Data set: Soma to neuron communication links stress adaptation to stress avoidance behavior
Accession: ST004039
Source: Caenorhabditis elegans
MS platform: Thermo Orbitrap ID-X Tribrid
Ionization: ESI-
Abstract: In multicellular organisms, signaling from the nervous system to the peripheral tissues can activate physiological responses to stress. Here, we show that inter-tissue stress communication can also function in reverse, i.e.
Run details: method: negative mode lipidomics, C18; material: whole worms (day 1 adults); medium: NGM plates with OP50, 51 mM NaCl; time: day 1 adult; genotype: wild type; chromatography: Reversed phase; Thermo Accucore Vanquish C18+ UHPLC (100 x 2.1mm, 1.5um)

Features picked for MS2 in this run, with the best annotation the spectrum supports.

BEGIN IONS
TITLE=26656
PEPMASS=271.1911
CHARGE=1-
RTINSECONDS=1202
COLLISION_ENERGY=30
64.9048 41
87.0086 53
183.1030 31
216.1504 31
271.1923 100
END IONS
The ion is C15H27O4-.
Peak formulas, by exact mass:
- m/z 87.0086 C3H3O3-
- m/z 183.1030 C10H15O3-
- m/z 271.1923 C15H27O4- (precursor)

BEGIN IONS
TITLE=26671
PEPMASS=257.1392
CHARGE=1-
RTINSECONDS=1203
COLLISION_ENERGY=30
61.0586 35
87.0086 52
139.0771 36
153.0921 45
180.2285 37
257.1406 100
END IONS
The ion is C13H21O5-.
Peak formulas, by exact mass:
- m/z 87.0086 C3H3O3-
- m/z 139.0771 C8H11O2-
- m/z 153.0921 C9H13O2-
- m/z 257.1406 C13H21O5- (precursor)

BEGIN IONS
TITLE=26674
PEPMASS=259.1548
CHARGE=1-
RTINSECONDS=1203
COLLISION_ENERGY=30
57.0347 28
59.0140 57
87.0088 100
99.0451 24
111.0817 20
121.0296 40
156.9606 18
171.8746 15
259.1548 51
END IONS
The ion is C13H23O5-.
Peak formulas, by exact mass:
- m/z 57.0347 C3H5O-
- m/z 59.0140 C2H3O2-
- m/z 87.0088 C3H3O3-
- m/z 99.0451 C5H7O2-
- m/z 111.0817 C7H11O-
- m/z 121.0296 C7H5O2-
- m/z 259.1548 C13H23O5- (precursor)

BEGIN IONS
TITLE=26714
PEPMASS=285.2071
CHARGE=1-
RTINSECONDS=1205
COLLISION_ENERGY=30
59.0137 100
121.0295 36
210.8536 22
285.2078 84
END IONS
The ion is C16H29O4-.
Peak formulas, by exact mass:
- m/z 59.0137 C2H3O2-
- m/z 121.0295 C7H5O2-
- m/z 285.2078 C16H29O4- (precursor)

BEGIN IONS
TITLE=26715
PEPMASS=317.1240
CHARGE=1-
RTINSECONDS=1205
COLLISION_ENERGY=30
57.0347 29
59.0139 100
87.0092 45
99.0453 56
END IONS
The ion is C14H21O8-.
Peak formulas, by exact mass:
- m/z 57.0347 C3H5O-
- m/z 59.0139 C2H3O2-
- m/z 87.0092 C3H3O3-
- m/z 99.0453 C5H7O2-

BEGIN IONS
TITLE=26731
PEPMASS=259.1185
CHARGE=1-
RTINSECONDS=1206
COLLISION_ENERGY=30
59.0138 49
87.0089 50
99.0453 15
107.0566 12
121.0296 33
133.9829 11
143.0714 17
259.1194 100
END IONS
The ion is C12H19O6-.
Peak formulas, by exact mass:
- m/z 59.0138 C2H3O2-
- m/z 87.0089 C3H3O3-
- m/z 99.0453 C5H7O2-
- m/z 121.0296 C7H5O2-
- m/z 143.0714 C7H11O3-
- m/z 259.1194 C12H19O6- (precursor)

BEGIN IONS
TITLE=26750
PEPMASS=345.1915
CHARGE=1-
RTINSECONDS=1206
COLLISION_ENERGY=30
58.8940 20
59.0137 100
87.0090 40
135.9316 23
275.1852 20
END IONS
The ion is C17H29O7-.
Peak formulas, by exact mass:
- m/z 59.0137 C2H3O2-
- m/z 87.0090 C3H3O3-

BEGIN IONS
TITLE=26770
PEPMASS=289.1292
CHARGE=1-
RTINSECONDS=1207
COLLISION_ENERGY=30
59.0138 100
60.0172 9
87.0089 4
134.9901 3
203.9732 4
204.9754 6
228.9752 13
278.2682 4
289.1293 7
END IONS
The ion is C13H21O7-. Another ion of the same compound would help confirm this.
Peak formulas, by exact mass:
- m/z 59.0138 C2H3O2-
- m/z 87.0089 C3H3O3-
- m/z 289.1293 C13H21O7- (precursor)

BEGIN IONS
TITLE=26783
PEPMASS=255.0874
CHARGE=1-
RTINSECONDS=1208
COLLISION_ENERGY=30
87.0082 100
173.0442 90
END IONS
The ion is C12H15O6-.
Peak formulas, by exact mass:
- m/z 87.0082 C3H3O3-

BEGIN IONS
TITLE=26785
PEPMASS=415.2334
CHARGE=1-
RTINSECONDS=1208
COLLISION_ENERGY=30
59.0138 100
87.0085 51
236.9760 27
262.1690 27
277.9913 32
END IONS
The ion is C21H35O8-.
Peak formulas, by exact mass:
- m/z 59.0138 C2H3O2-
- m/z 87.0085 C3H3O3-

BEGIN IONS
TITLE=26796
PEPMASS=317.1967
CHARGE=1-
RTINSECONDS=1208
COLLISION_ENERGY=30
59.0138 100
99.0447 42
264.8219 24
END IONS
The ion is C16H29O6-.
Peak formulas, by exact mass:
- m/z 59.0138 C2H3O2-
- m/z 99.0447 C5H7O2-

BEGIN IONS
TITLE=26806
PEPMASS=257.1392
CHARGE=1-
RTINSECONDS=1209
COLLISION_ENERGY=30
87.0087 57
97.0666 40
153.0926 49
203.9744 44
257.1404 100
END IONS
The ion is C13H21O5-.
Peak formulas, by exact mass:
- m/z 87.0087 C3H3O3-
- m/z 97.0666 C6H9O-
- m/z 153.0926 C9H13O2-
- m/z 257.1404 C13H21O5- (precursor)

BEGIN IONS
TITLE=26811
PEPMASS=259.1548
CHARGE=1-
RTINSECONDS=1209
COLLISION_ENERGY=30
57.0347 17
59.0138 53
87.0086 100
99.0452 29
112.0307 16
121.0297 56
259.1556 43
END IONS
The ion is C13H23O5-.
Peak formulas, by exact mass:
- m/z 57.0347 C3H5O-
- m/z 59.0138 C2H3O2-
- m/z 87.0086 C3H3O3-
- m/z 99.0452 C5H7O2-
- m/z 121.0297 C7H5O2-
- m/z 259.1556 C13H23O5- (precursor)

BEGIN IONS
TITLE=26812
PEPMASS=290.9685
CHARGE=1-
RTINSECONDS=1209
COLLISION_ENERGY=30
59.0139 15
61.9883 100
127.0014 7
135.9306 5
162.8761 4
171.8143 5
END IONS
No annotation.

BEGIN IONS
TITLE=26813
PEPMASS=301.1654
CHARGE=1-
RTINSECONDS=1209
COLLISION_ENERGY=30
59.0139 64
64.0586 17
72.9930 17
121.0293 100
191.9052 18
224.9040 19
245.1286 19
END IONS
The ion is C15H25O6-.
Peak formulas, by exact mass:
- m/z 59.0139 C2H3O2-
- m/z 72.9930 C2HO3-
- m/z 121.0293 C7H5O2-

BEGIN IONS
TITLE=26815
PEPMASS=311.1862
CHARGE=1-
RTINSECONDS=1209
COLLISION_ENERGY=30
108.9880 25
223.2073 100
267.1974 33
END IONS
The ion is C17H27O5-.
Peak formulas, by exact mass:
- m/z 223.2073 C15H27O-
- m/z 267.1974 C16H27O3-

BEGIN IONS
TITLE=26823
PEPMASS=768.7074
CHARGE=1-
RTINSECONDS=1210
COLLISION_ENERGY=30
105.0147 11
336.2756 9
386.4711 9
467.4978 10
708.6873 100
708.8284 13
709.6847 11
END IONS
[M+CH3COO]- of Cer 45:0;O3, C45H91NO4.
Peak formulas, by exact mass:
- m/z 336.2756 C17H38NO5-
- m/z 708.6873 C45H90NO4-

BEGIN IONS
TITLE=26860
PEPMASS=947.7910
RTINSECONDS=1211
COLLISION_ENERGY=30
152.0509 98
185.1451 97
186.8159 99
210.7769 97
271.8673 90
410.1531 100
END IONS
Unknown.

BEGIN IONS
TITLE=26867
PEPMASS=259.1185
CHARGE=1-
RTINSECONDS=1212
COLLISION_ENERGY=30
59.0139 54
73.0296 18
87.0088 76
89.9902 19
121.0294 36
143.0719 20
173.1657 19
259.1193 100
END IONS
The ion is C12H19O6-.
Peak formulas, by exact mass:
- m/z 59.0139 C2H3O2-
- m/z 73.0296 C3H5O2-
- m/z 87.0088 C3H3O3-
- m/z 121.0294 C7H5O2-
- m/z 143.0719 C7H11O3-
- m/z 259.1193 C12H19O6- (precursor)

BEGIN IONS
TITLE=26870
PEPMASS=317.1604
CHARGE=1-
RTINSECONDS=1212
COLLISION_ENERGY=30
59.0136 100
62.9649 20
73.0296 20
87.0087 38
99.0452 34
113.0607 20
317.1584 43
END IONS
The ion is C15H25O7-.
Peak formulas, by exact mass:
- m/z 59.0136 C2H3O2-
- m/z 73.0296 C3H5O2-
- m/z 87.0087 C3H3O3-
- m/z 99.0452 C5H7O2-
- m/z 113.0607 C6H9O2-
- m/z 317.1584 C15H25O7- (precursor)
